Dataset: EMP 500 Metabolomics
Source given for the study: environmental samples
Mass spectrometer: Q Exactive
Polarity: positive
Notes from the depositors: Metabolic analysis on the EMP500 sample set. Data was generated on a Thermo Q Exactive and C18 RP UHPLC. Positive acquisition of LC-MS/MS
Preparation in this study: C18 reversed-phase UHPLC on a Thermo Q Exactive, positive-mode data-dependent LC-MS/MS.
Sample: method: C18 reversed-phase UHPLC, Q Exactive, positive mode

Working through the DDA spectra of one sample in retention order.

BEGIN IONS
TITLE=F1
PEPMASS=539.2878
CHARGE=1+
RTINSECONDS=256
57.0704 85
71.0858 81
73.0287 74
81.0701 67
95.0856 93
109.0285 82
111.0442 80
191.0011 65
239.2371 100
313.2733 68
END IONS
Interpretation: Ion formula C25H47O10S+; adduct and structure open. This ion alone may not settle the call.

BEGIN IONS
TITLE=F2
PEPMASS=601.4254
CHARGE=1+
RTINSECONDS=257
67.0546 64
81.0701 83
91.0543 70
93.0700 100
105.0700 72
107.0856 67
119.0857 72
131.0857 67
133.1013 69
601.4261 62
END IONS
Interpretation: Ion formula C40H57O4+; adduct and structure open. Class: Prenol lipids.

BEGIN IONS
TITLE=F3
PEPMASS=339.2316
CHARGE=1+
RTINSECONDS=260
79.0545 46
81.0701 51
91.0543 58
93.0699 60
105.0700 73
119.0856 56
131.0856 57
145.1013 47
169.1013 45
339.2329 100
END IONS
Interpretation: Peaks explained: 119.0856 C9H11+, 105.0700 C8H9+, 93.0699 C7H9+, 91.0543 C7H7+, 81.0701 C6H9+, 79.0545 C6H7+. Ion formula C23H31O2+; adduct and structure open.

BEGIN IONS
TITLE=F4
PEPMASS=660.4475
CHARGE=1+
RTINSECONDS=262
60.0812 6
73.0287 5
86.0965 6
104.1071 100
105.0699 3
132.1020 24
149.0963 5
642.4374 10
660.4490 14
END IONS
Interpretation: Best ion formula, uncertain: C38H62NO8+.

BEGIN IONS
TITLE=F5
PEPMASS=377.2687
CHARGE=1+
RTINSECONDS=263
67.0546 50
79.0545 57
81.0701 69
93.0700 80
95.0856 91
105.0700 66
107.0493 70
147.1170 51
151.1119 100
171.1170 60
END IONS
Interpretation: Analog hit: Corticosterone | CC12CCC(=O)C=C1CCC1C2C(O)CC2(C)C(C(=O)CO)CCC12 | [M+H]+ | delta +30.0470 | +C2H6. So [M+H]+ of C23H36O4. The link is tentative.

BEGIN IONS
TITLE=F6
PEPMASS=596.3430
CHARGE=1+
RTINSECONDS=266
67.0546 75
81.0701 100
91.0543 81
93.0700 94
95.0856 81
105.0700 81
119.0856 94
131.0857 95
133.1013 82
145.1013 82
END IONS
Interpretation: Likely formula C31H46O10 ([M+NH4]+, ion C31H50NO10+).

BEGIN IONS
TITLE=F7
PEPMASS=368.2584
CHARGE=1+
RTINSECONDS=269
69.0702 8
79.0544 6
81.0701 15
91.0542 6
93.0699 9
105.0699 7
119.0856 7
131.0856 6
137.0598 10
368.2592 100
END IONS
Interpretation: Peaks explained: 137.0598 C8H9O2+, 81.0701 C6H9+. Ion formula C24H34NO2+; adduct and structure open.

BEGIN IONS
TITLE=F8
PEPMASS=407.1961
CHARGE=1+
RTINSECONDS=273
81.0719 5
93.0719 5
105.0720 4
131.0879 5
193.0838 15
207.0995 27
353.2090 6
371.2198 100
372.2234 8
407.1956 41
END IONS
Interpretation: No annotation.

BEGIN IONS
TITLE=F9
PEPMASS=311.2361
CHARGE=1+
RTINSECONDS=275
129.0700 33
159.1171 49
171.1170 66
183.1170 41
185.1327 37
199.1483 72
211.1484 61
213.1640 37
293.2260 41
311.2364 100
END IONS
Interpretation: Ion formula C22H31O+; adduct and structure open.

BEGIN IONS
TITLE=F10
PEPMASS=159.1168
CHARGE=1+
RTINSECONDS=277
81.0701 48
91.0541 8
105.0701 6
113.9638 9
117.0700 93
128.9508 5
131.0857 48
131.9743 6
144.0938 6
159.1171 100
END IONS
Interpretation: Ion formula C12H15+; adduct and structure open.

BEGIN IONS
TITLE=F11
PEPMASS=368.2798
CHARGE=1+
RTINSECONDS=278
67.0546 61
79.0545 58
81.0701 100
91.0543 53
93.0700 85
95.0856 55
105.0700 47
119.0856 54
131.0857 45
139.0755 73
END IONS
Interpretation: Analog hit: 7-hydroxy-1,4a-dimethyl-9-oxo-7-propan-2-yl-2,3,4,4b,5,6,10,10a-octahydrophenanthrene-1-carboxylic acid | CC(C)C1(O)C=C2C(=O)CC3C(C)(C(=O)O)CCCC3(C)C2CC1 | [M+NH4]+ | delta +16.0313 | +CH4. That gives C21H34O4 ([M+NH4]+). The formula is firmer than the structure.

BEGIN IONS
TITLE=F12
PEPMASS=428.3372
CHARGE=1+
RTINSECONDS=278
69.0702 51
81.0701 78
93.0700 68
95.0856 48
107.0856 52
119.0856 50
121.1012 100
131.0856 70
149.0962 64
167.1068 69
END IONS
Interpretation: Likely formula C24H42O5 ([M+NH4]+, ion C24H46NO5+).

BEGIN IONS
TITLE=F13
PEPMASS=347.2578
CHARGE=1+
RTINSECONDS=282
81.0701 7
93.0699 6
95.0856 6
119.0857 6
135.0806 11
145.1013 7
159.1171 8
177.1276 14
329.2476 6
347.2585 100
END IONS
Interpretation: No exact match. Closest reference: FA 20:4;O ([M+H-H2O]+ 303.2319), shifted by +44.0262 (+C2H4O). That gives C22H35O3+. The scaffold is a hypothesis.

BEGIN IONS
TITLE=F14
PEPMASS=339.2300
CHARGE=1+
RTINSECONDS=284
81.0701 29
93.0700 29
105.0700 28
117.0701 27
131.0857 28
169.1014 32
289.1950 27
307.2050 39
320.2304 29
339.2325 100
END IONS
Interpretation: Main product ions: 307.2050 C22H27O+, 169.1014 C13H13+. Ion formula C23H31O2+; adduct and structure open.

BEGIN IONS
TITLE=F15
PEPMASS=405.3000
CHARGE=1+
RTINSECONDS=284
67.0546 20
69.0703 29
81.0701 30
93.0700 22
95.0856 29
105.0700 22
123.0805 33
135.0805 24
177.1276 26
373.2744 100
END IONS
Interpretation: Ion formula C25H41O4+; adduct and structure open.

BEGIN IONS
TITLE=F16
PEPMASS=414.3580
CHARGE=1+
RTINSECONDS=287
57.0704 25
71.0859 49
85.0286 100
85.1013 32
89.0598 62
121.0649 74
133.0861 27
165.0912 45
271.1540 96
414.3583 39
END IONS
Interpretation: acylcarnitine; CAR 17:0; C24H47NO4; [M+H]+. Branching and the place of the chain on the backbone are not determined.

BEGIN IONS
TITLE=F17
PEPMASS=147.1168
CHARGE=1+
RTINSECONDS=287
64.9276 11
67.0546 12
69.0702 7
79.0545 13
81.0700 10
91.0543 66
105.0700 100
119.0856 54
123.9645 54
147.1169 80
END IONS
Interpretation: Ion formula C11H15+; adduct and structure open. May be an in-source fragment.

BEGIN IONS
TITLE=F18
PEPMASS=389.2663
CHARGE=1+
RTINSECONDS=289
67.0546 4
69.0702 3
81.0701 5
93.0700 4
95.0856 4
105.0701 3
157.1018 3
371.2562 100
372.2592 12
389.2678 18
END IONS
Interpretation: Main product ions: 371.2562 C22H36NaO3+, 93.0700 C7H9+, 81.0701 C6H9+. Likely formula C22H38O4 ([M+Na]+, ion C22H38NaO4+).
Possible structures for C22H38O4 [M+Na]+ (probability): C=CC(O)(CC=CC1C(O)CC(=O)C1CCCCCCCO)CCCC, p=11%; CCCCCC(O)C=CC1C(CCCCCCC(=O)O)=C(CC)CC1O, p=7%; 7-[2-(3-hydroxydec-1-enyl)-5-oxocyclopentyl]heptanoic acid, CCCCCCCC(O)C=CC1CCC(=O)C1CCCCCCC(=O)O, p=6%; CCCCC(C)(O)CC=CC1C(O)CC(=O)C1CCCCCCC(C)=O, p=4%; CCC1CC(C)(C(O)C=CC2C(O)CC(=O)C2CCCCCCCO)C1, p=3%; something else, p=69%

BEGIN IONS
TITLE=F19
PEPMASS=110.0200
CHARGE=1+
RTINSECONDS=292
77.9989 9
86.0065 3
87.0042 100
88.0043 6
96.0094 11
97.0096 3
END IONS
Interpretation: Unassigned.

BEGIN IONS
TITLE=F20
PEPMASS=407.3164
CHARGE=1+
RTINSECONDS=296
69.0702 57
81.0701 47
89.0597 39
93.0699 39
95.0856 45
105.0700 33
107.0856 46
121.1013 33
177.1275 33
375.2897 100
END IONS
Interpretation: Likely formula C25H42O4 ([M+H]+, ion C25H43O4+).

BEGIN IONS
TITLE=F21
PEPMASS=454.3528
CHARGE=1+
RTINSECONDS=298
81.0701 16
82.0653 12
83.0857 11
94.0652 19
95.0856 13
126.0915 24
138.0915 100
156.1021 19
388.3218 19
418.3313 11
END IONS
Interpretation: Ion formula C26H48NO5+; adduct and structure open.

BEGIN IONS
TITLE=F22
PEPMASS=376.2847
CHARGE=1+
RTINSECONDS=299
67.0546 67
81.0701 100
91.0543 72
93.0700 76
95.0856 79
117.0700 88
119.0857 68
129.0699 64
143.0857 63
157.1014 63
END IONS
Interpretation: Main product ions: 117.0700 C9H9+, 81.0701 C6H9+. Ion formula C23H38NO3+; adduct and structure open. Class: Carboxylic acids and derivatives.

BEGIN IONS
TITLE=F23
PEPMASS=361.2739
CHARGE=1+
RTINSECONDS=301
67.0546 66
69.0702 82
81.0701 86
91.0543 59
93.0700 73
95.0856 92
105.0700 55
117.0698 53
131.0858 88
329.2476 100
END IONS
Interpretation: Unknown.

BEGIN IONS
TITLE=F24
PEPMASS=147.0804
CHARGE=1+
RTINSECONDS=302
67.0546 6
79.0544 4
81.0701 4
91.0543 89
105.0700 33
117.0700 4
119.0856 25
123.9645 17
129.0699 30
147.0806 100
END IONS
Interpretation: Ion formula C10H11O+; adduct and structure open. Class: Benzene and substituted derivatives.

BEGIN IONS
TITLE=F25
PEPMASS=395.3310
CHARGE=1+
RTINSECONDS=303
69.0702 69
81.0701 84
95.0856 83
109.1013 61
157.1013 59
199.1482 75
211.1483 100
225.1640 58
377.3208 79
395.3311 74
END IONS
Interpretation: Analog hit: Ergosterol | CC(C)C(C)C=CC(C)C1CCC2C3=CC=C4CC(O)CCC4(C)C3CCC21C | [M+H]+ | delta -2.0157 | -H2. That gives C28H42O ([M+H]+). Probably two fewer hydrogens (one more ring or double bond); the site is not known. The scaffold is a hypothesis.

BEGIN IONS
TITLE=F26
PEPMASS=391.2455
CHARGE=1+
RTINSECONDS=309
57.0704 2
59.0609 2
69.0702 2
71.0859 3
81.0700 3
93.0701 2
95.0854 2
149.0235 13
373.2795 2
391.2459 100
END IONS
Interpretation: Peaks explained: 149.0235 C8H5O3+, 81.0700 C6H9+. Likely formula C21H36O5 ([M+Na]+, ion C21H36NaO5+).

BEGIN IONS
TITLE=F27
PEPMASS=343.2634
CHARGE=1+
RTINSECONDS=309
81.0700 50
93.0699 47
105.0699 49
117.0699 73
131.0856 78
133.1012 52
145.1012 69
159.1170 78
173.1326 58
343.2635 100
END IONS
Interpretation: Ion formula C23H35O2+; adduct and structure open.

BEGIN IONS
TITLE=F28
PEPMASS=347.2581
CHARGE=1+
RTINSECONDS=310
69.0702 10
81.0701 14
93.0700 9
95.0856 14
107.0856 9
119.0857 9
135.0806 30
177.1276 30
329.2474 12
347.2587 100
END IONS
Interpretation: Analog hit: FA 18:3;O2 | [M+H-H2O]+ | delta +54.0470 | +C4H6. That gives C22H35O3+. The link is tentative.

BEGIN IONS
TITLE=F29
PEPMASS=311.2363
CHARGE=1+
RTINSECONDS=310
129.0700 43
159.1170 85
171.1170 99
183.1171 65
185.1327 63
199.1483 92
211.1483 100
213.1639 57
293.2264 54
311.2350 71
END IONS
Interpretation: Unknown.

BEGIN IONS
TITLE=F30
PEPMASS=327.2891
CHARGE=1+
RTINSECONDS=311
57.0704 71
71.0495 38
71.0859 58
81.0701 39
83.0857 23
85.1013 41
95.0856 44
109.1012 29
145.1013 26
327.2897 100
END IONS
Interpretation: Ion formula C20H39O3+; adduct and structure open. Class: Glycerolipids.

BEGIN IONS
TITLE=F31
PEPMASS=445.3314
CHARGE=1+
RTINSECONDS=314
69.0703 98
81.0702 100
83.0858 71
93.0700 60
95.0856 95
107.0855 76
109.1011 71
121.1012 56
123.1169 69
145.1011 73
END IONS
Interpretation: Level 3: related to the [M+H]+ ion of Ergosterol peroxide, CC(C)C(C)C=CC(C)C1CCC2C1(C)CCC1C23C=CC2(CC(O)CCC12C)OO3, with +O (+15.9949 Da). That gives C28H44O4 ([M+H]+). The link is tentative.

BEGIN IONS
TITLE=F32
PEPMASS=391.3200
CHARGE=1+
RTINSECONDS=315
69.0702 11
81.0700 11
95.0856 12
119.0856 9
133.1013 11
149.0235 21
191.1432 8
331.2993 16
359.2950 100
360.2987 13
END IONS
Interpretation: Assigned ions: 359.2950 C24H39O2+, 331.2993 C23H39O+, 119.0856 C9H11+, 95.0856 C7H11+, 81.0700 C6H9+, 69.0702 C5H9+. Ion formula C25H43O3+; adduct and structure open.

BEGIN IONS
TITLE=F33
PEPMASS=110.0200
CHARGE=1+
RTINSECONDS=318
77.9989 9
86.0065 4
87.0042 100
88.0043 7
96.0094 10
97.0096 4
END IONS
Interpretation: No annotation.

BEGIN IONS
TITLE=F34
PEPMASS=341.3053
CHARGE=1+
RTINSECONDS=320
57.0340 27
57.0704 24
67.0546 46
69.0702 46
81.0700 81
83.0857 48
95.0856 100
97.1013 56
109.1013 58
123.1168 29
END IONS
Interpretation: Assigned ions: 109.1013 C8H13+, 97.1013 C7H13+, 95.0856 C7H11+, 83.0857 C6H11+, 81.0700 C6H9+, 67.0546 C5H7+. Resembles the [M+H-H2O]+ spectrum of MG 12:0 (m/z 257.2111); the precursor differs by +C6H12. That gives C21H41O3+. Treat the relationship as a lead only.

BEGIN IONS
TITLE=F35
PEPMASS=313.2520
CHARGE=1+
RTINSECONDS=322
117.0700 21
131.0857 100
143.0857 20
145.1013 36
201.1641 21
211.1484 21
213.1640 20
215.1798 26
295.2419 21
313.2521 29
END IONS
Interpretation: Ion formula C22H33O+; adduct and structure open.

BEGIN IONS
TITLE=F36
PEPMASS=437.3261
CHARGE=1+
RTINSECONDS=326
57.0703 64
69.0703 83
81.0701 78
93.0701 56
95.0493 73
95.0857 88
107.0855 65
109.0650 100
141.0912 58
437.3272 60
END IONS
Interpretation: Fragment formulas: 109.0650 C7H9O+, 95.0857 C7H11+, 69.0703 C5H9+. Best ion formula, uncertain: C26H45O5+.
Possible structures for C26H44O5 [M+H]+ (probability): Xestin A, CC=CC=CCCCCCCCCCCCCCC1(OC)C=CC(CC(=O)OC)OO1, p=15%; something else, p=85%

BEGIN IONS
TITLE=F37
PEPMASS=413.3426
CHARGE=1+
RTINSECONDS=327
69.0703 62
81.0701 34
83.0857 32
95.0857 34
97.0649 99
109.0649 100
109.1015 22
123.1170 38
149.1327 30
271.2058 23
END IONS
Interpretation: Ion formula C28H45O2+; adduct and structure open. Class: Steroids and steroid derivatives.

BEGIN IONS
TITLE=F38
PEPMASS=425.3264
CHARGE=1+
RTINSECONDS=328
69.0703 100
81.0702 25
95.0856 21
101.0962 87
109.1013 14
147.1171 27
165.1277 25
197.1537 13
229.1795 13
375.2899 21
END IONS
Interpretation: Fragments: 165.1277 C11H17O+, 147.1171 C11H15+, 101.0962 C6H13O+, 95.0856 C7H11+, 81.0702 C6H9+, 69.0703 C5H9+. Ion formula C25H45O5+; adduct and structure open.
